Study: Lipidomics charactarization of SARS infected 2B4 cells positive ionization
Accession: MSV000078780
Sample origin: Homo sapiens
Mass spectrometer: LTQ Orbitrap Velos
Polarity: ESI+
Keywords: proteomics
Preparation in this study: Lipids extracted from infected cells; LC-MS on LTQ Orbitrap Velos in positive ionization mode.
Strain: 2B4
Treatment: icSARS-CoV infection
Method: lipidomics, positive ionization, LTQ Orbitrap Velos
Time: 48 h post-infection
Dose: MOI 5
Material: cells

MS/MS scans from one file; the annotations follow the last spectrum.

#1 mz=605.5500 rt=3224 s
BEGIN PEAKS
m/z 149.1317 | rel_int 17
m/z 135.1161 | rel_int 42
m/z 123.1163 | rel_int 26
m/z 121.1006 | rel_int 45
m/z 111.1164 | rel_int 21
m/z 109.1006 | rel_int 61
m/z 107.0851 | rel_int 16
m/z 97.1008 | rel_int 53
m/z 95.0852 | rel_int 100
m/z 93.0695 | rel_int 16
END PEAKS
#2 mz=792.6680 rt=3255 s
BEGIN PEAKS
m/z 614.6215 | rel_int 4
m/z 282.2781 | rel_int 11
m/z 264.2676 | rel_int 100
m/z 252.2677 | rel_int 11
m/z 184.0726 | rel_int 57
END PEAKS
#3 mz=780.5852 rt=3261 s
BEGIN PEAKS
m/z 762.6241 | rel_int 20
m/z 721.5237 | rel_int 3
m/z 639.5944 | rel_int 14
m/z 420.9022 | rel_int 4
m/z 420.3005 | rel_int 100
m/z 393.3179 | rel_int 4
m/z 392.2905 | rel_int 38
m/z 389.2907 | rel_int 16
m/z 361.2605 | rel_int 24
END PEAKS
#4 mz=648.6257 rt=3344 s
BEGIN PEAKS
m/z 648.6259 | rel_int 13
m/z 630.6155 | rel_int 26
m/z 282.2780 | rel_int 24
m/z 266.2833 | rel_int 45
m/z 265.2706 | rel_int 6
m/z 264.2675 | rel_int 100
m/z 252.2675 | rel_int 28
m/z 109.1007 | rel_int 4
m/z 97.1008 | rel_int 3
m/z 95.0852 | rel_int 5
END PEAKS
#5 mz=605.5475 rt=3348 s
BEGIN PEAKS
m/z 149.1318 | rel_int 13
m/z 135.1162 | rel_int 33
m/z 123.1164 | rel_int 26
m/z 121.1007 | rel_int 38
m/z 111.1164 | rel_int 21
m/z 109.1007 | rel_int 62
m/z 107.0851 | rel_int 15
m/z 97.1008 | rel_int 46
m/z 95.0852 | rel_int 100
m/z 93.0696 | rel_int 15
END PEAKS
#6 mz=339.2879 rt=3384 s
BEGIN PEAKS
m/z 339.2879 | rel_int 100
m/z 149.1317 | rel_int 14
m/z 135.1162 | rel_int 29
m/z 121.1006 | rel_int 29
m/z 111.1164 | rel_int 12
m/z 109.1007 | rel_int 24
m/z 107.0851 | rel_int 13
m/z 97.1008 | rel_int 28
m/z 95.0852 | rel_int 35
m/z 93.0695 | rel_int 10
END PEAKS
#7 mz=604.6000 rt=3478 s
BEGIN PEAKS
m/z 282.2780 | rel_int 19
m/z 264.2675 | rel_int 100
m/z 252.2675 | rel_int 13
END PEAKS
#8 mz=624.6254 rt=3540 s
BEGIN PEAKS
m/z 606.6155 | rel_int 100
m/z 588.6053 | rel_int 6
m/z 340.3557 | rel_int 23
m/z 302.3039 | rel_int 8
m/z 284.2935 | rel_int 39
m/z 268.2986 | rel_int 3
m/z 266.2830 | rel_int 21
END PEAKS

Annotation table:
1 (605.5500): The ion is C39H73O4+.
2 (792.6680): No confident match or formula.
3 (780.5852): The ion is C45H83NO7P+.
4 (648.6257): Assigned ions: 266.2833 C18H36N+, 264.2675 C18H34N+. Head-group and chain ions give ceramide: Cer 18:1;O2/24:1, C42H81NO3, [M+H]+.
5 (605.5475): Assigned ions: 135.1162 C10H15+, 123.1164 C9H15+, 121.1007 C9H13+, 109.1007 C8H13+, 97.1008 C7H13+, 95.0852 C7H11+. The ion is C39H73O4+. Class: Glycerolipids. Confidence 1.00.
6 (339.2879): Fragments: 135.1162 C10H15+, 121.1006 C9H13+, 95.0852 C7H11+. The ion is C21H39O3+. Confidence 1.00.
7 (604.6000): Lipid: Cer 18:1;O2/22:0 (C40H79NO3, [M+H-H2O]+).
8 (624.6254): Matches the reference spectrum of Cer 40:0;O2: C40H81NO3, ion [M+H]+. Sum composition; the individual chains are not resolved.
